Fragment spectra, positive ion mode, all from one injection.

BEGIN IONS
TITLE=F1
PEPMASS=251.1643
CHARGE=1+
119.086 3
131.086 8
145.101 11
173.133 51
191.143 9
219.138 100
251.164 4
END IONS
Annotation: Composition C15H23O3+; not identified further. tR 569 s.
Assigned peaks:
131.086: C10H11+
145.101: C11H13+
173.133: C13H17+
191.143: C13H19O+
219.138: C14H19O2+
251.164: precursor

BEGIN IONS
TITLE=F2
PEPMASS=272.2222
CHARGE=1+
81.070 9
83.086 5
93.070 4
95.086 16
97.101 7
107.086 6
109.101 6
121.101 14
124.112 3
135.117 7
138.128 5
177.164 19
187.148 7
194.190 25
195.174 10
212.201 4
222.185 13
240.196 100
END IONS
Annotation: Composition C15H30NO3+; not identified further. tR 569 s.
Assigned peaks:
81.070: C6H9+
83.086: C6H11+
95.086: C7H11+
97.101: C7H13+
107.086: C8H11+
109.101: C8H13+
121.101: C9H13+
135.117: C10H15+
138.128: C9H16N+
177.164: C13H21+
187.148: C14H19+
194.190: C13H24N+
195.174: C13H23O+
212.201: C13H26NO+
222.185: C14H24NO+
240.196: C14H26NO2+

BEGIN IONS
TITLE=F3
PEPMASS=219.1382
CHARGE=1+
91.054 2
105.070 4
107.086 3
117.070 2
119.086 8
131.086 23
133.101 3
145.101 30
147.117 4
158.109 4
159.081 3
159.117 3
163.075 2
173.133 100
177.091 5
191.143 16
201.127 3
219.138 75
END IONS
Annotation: Composition C14H19O2+; not identified further. tR 569 s.
Assigned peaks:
119.086: C9H11+
131.086: C10H11+
145.101: C11H13+
173.133: C13H17+
177.091: C11H13O2+
191.143: C13H19O+
219.138: precursor

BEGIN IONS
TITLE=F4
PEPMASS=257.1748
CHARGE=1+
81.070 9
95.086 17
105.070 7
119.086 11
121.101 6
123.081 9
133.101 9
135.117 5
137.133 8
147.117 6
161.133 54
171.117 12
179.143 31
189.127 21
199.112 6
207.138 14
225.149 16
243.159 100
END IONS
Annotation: Composition C14H25O4+; not identified further. tR 570 s.
Assigned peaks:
81.070: C6H9+
95.086: C7H11+
105.070: C8H9+
119.086: C9H11+
121.101: C9H13+
123.081: C8H11O+
133.101: C10H13+
135.117: C10H15+
137.133: C10H17+
147.117: C11H15+
161.133: C12H17+
171.117: C13H15+
179.143: C12H19O+
189.127: C13H17O+
207.138: C13H19O2+
225.149: C13H21O3+
243.159: C13H23O4+

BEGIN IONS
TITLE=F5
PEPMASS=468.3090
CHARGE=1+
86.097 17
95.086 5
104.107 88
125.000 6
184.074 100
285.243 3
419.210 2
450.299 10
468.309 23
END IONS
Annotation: [M+H]+ of LPC 14:0, C22H46NO7P (rule-based lipid annotation). Branching and the place of the chain on the backbone are not determined. tR 571 s.
Assigned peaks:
86.097: C5H12N+
95.086: C7H11+
104.107: C5H14NO+
125.000: C2H6O4P+
184.074: C5H15NO4P+
450.299: C22H45NO6P+
468.309: precursor

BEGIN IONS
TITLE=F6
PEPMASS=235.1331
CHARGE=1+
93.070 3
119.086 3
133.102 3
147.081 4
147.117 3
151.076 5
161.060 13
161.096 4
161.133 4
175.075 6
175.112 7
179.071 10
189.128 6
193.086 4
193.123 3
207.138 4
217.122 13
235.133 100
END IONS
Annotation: Composition C14H19O3+; not identified further. tR 572 s.
Assigned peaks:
93.070: C7H9+
119.086: C9H11+
133.102: C10H13+
147.081: C10H11O+
147.117: C11H15+
151.076: C9H11O2+
161.060: C10H9O2+
161.096: C11H13O+
161.133: C12H17+
175.075: C11H11O2+
175.112: C12H15O+
179.071: C10H11O3+
189.128: C13H17O+
193.086: C11H13O3+
193.123: C12H17O2+
207.138: C13H19O2+
217.122: C14H17O2+
235.133: precursor

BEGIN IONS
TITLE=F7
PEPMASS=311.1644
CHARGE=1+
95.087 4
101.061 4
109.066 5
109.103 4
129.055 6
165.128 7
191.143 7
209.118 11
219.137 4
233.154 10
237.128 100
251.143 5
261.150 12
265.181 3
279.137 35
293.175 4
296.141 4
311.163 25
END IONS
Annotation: Composition C20H23O3+; not identified further. tR 572 s.
Assigned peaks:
129.055: C6H9O3+
165.128: C11H17O+
191.143: C13H19O+
209.118: C12H17O3+
237.128: C17H17O+
251.143: C18H19O+
261.150: C16H21O3+
279.137: C19H19O2+
311.163: precursor

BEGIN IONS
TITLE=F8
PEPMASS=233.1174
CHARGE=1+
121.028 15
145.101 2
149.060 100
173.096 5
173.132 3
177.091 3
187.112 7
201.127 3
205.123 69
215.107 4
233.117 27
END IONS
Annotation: Composition C14H17O3+; not identified further. Class: Organooxygen compounds. tR 575 s.
Assigned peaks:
121.028: C7H5O2+
149.060: C9H9O2+
173.096: C12H13O+
187.112: C13H15O+
205.123: C13H17O2+
215.107: C14H15O2+
233.117: precursor

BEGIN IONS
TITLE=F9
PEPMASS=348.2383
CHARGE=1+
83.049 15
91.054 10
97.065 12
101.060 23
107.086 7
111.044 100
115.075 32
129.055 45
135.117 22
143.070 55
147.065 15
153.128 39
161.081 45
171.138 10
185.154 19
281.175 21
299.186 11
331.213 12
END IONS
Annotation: Likely formula C17H30O6 ([M+NH4]+, ion C17H34NO6+). tR 575 s.
Assigned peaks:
83.049: C5H7O+
91.054: C7H7+
97.065: C6H9O+
101.060: C5H9O2+
107.086: C8H11+
111.044: C6H7O2+
115.075: C6H11O2+
129.055: C6H9O3+
135.117: C10H15+
143.070: C7H11O3+
147.065: C6H11O4+
153.128: C10H17O+
161.081: C7H13O4+
171.138: C10H19O2+
185.154: C11H21O2+
281.175: C16H25O4+
299.186: C16H27O5+
331.213: C17H31O6+

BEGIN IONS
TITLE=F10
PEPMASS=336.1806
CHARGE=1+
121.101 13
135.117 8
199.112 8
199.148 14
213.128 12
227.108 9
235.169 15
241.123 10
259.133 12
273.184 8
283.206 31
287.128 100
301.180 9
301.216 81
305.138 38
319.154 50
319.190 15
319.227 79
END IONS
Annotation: Likely formula C18H22O5 ([M+NH4]+, ion C18H26NO5+). tR 575 s.
Assigned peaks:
121.101: C9H13+
135.117: C10H15+
199.112: C14H15O+
199.148: C15H19+
213.128: C15H17O+
227.108: C15H15O2+
235.169: C15H23O2+
241.123: C16H17O2+
259.133: C16H19O3+
287.128: C17H19O4+
305.138: C17H21O5+
319.154: C18H23O5+

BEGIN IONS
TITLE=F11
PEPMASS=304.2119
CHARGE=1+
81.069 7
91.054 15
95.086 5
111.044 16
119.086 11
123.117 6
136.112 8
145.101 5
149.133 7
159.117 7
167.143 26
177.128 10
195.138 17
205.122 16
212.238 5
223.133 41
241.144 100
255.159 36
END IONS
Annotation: Composition C15H30NO5+; not identified further. tR 577 s.
Assigned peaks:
81.069: C6H9+
91.054: C7H7+
95.086: C7H11+
111.044: C6H7O2+
119.086: C9H11+
123.117: C9H15+
145.101: C11H13+
149.133: C11H17+
159.117: C12H15+
167.143: C11H19O+
177.128: C12H17O+
195.138: C12H19O2+
205.122: C13H17O2+
223.133: C13H19O3+
241.144: C13H21O4+
255.159: C14H23O4+

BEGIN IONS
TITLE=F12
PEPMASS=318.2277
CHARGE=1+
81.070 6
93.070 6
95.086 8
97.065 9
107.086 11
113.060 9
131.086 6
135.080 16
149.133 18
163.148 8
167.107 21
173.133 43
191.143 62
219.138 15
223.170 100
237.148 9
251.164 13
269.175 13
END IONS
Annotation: Composition C16H32NO5+; not identified further. tR 578 s.
Assigned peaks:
81.070: C6H9+
93.070: C7H9+
95.086: C7H11+
97.065: C6H9O+
107.086: C8H11+
113.060: C6H9O2+
131.086: C10H11+
135.080: C9H11O+
149.133: C11H17+
163.148: C12H19+
167.107: C10H15O2+
173.133: C13H17+
191.143: C13H19O+
219.138: C14H19O2+
223.170: C14H23O2+
237.148: C14H21O3+
251.164: C15H23O3+
269.175: C15H25O4+

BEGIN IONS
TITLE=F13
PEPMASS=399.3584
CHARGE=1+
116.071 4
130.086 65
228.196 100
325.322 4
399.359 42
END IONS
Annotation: Likely formula C23H46N2O3 ([M+H]+, ion C23H47N2O3+). Class: Carboxylic acids and derivatives. tR 579 s.
Assigned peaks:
130.086: C6H12NO2+
228.196: C13H26NO2+
325.322: C20H41N2O+
399.359: precursor

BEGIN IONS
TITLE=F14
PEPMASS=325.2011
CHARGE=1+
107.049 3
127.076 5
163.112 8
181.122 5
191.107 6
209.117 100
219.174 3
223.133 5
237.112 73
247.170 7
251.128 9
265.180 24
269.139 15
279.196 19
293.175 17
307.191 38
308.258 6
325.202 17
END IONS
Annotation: Composition C18H29O5+; not identified further. tR 580 s.
Assigned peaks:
127.076: C7H11O2+
163.112: C11H15O+
181.122: C11H17O2+
191.107: C12H15O2+
209.117: C12H17O3+
223.133: C13H19O3+
237.112: C13H17O4+
247.170: C16H23O2+
251.128: C14H19O4+
265.180: C16H25O3+
269.139: C14H21O5+
279.196: C17H27O3+
293.175: C17H25O4+
307.191: C18H27O4+
325.202: precursor

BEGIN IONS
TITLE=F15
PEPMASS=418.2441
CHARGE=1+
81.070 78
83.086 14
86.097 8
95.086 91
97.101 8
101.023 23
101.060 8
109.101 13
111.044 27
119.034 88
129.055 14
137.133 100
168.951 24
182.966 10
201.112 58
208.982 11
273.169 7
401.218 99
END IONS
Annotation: Composition C20H36NO8+; not identified further. tR 580 s.
Assigned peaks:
81.070: C6H9+
83.086: C6H11+
95.086: C7H11+
97.101: C7H13+
101.023: C4H5O3+
101.060: C5H9O2+
109.101: C8H13+
111.044: C6H7O2+
119.034: C4H7O4+
129.055: C6H9O3+
137.133: C10H17+
201.112: C10H17O4+
273.169: C14H25O5+
401.218: C20H33O8+

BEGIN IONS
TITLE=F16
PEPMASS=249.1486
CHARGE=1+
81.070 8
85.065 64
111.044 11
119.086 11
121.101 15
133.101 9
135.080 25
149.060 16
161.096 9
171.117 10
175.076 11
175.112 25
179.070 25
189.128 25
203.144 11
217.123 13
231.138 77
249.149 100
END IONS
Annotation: Likely formula C15H20O3 ([M+H]+, ion C15H21O3+). tR 581 s.
Assigned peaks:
81.070: C6H9+
85.065: C5H9O+
111.044: C6H7O2+
119.086: C9H11+
121.101: C9H13+
133.101: C10H13+
135.080: C9H11O+
149.060: C9H9O2+
161.096: C11H13O+
171.117: C13H15+
175.076: C11H11O2+
175.112: C12H15O+
179.070: C10H11O3+
189.128: C13H17O+
203.144: C14H19O+
217.123: C14H17O2+
231.138: C15H19O2+
249.149: precursor

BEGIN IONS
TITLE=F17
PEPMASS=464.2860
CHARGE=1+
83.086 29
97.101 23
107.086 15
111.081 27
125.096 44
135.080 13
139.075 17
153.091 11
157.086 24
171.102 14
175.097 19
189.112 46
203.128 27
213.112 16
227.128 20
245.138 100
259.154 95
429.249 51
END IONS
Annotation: Likely formula C22H38O9 ([M+NH4]+, ion C22H42NO9+). tR 582 s.
Possible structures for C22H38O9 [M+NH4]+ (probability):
COC(=O)CCCCCCCC(=O)OCC(O)COC(=O)CCCCCCCC(=O)O (in silico), p=5%
COC(=O)CCCCCCCC(=O)OC(CO)COC(=O)CCCCCCCC(=O)O (in silico), p=4%
COC(=O)CCCCCCCC(=O)OCC(CO)OC(=O)CCCCCCCC(=O)O (in silico), p=4%
something else, p=87%
Assigned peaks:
83.086: C6H11+
97.101: C7H13+
107.086: C8H11+
111.081: C7H11O+
125.096: C8H13O+
135.080: C9H11O+
139.075: C8H11O2+
153.091: C9H13O2+
157.086: C8H13O3+
171.102: C9H15O3+
175.097: C8H15O4+
189.112: C9H17O4+
203.128: C10H19O4+
213.112: C11H17O4+
227.128: C12H19O4+
245.138: C12H21O5+
259.154: C13H23O5+
429.249: C22H37O8+

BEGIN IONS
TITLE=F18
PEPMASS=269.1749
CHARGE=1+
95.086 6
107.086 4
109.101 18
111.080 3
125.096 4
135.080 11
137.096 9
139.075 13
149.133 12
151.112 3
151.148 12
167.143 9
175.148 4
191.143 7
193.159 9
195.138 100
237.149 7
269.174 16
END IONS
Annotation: Likely formula C15H24O4 ([M+H]+, ion C15H25O4+). tR 584 s.
Assigned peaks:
95.086: C7H11+
107.086: C8H11+
109.101: C8H13+
125.096: C8H13O+
135.080: C9H11O+
137.096: C9H13O+
139.075: C8H11O2+
149.133: C11H17+
151.148: C11H19+
167.143: C11H19O+
191.143: C13H19O+
193.159: C13H21O+
195.138: C12H19O2+
237.149: C14H21O3+
269.174: precursor

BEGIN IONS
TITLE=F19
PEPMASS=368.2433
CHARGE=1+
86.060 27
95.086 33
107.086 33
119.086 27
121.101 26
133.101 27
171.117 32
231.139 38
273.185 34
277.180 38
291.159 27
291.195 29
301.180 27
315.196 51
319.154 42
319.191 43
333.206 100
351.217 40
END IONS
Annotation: Composition C20H34NO5+; not identified further. tR 586 s.
Assigned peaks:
95.086: C7H11+
107.086: C8H11+
119.086: C9H11+
121.101: C9H13+
133.101: C10H13+
171.117: C13H15+
273.185: C18H25O2+
277.180: C17H25O3+
291.159: C17H23O4+
291.195: C18H27O3+
301.180: C19H25O3+
315.196: C20H27O3+
319.191: C19H27O4+
333.206: C20H29O4+
351.217: C20H31O5+

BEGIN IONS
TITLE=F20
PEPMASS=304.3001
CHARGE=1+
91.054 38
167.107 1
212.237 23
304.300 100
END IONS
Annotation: Composition C21H38N+; not identified further. Class: Benzene and substituted derivatives. tR 588 s.
Assigned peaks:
91.054: C7H7+
212.237: C14H30N+
304.300: precursor

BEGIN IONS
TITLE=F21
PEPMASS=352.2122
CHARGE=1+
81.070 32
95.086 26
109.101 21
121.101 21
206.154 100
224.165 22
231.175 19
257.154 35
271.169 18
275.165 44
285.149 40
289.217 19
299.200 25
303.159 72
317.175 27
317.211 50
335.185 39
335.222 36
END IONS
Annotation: Composition C19H30NO5+; not identified further. tR 588 s.
Assigned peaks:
81.070: C6H9+
95.086: C7H11+
109.101: C8H13+
121.101: C9H13+
206.154: C13H20NO+
224.165: C13H22NO2+
231.175: C16H23O+
257.154: C17H21O2+
271.169: C18H23O2+
275.165: C17H23O3+
285.149: C18H21O3+
303.159: C18H23O4+
317.175: C19H25O4+
335.185: C19H27O5+

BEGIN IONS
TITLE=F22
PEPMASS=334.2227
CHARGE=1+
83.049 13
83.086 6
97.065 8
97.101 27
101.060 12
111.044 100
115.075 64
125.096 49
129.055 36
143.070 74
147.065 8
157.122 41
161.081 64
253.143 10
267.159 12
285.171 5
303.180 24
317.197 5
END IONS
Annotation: Likely formula C16H28O6 ([M+NH4]+, ion C16H32NO6+). Class: Fatty Acyls. tR 591 s.
Assigned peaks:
83.049: C5H7O+
83.086: C6H11+
97.065: C6H9O+
97.101: C7H13+
101.060: C5H9O2+
111.044: C6H7O2+
115.075: C6H11O2+
125.096: C8H13O+
129.055: C6H9O3+
143.070: C7H11O3+
147.065: C6H11O4+
157.122: C9H17O2+
161.081: C7H13O4+
253.143: C14H21O4+
267.159: C15H23O4+
285.171: C15H25O5+
303.180: C15H27O6+
317.197: C16H29O6+

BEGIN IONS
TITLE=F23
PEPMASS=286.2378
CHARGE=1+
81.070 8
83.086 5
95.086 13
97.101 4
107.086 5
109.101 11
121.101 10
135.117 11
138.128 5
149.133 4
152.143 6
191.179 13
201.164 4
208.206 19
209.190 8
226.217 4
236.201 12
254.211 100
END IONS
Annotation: Composition C16H32NO3+; not identified further. tR 592 s.
Assigned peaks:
81.070: C6H9+
83.086: C6H11+
95.086: C7H11+
97.101: C7H13+
107.086: C8H11+
109.101: C8H13+
121.101: C9H13+
135.117: C10H15+
138.128: C9H16N+
152.143: C10H18N+
191.179: C14H23+
201.164: C15H21+
208.206: C14H26N+
209.190: C14H25O+
236.201: C15H26NO+
254.211: C15H28NO2+

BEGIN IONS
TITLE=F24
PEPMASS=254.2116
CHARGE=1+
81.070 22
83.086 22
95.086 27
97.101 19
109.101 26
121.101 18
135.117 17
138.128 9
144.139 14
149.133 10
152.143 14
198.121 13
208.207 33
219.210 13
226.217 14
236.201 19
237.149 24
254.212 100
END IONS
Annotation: Composition C15H28NO2+; not identified further. tR 593 s.
Assigned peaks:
81.070: C6H9+
83.086: C6H11+
95.086: C7H11+
97.101: C7H13+
109.101: C8H13+
121.101: C9H13+
135.117: C10H15+
138.128: C9H16N+
144.139: C8H18NO+
149.133: C11H17+
152.143: C10H18N+
208.207: C14H26N+
226.217: C14H28NO+
236.201: C15H26NO+
254.212: precursor

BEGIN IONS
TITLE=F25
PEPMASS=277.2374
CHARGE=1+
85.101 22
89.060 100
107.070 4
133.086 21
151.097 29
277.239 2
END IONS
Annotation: Composition C15H33O4+; not identified further. tR 594 s.
Assigned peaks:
85.101: C6H13+
107.070: C4H11O3+
151.097: C6H15O4+
277.239: precursor

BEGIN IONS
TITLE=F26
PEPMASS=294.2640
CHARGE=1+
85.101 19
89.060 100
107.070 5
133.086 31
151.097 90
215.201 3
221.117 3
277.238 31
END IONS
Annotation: Likely formula C15H32O4 ([M+NH4]+, ion C15H36NO4+). Class: Organooxygen compounds. tR 595 s.
Possible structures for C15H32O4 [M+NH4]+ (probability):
2-[2-(2-nonoxyethoxy)ethoxy]ethanol, CCCCCCCCCOCCOCCOCCO, p=45%
2-[2-[2-(7-methyloctoxy)ethoxy]ethoxy]ethanol, CC(C)CCCCCCOCCOCCOCCO, p=4%
something else, p=51%
Assigned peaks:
85.101: C6H13+
107.070: C4H11O3+
151.097: C6H15O4+
277.238: C15H33O4+

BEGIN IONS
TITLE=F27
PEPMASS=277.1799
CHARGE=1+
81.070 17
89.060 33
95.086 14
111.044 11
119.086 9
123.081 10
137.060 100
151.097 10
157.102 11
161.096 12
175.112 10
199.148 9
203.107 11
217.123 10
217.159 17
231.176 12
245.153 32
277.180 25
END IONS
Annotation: Composition C17H25O3+; not identified further. tR 597 s.
Assigned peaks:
81.070: C6H9+
95.086: C7H11+
111.044: C6H7O2+
119.086: C9H11+
123.081: C8H11O+
137.060: C8H9O2+
157.102: C12H13+
161.096: C11H13O+
175.112: C12H15O+
199.148: C15H19+
203.107: C13H15O2+
217.123: C14H17O2+
217.159: C15H21O+
231.176: C16H23O+
245.153: C16H21O2+
277.180: precursor

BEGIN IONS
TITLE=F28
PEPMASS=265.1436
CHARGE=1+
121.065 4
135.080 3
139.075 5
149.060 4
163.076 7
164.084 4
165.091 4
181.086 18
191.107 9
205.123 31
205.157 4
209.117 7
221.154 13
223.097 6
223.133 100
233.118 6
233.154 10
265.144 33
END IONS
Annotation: Composition C15H21O4+; not identified further. tR 598 s.
Assigned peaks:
121.065: C8H9O+
139.075: C8H11O2+
163.076: C10H11O2+
165.091: C10H13O2+
181.086: C10H13O3+
191.107: C12H15O2+
205.123: C13H17O2+
209.117: C12H17O3+
221.154: C14H21O2+
223.097: C12H15O4+
223.133: C13H19O3+
233.118: C14H17O3+
265.144: precursor

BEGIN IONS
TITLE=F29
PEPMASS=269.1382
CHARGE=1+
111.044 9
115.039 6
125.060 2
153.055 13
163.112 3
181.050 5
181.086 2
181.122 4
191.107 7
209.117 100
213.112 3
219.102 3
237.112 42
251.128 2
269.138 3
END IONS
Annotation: Composition C14H21O5+; not identified further. tR 602 s.
Assigned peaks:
111.044: C6H7O2+
115.039: C5H7O3+
153.055: C8H9O3+
181.050: C9H9O4+
181.122: C11H17O2+
191.107: C12H15O2+
209.117: C12H17O3+
237.112: C13H17O4+
269.138: precursor

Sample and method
Source given for the study: Ocean Environmental Samples
Mass spectrometer: Q Exactive
Sample metadata: method: Q Exactive LC-MS
Data set: 220420 PlumesBlooms EnvMetabOrbi
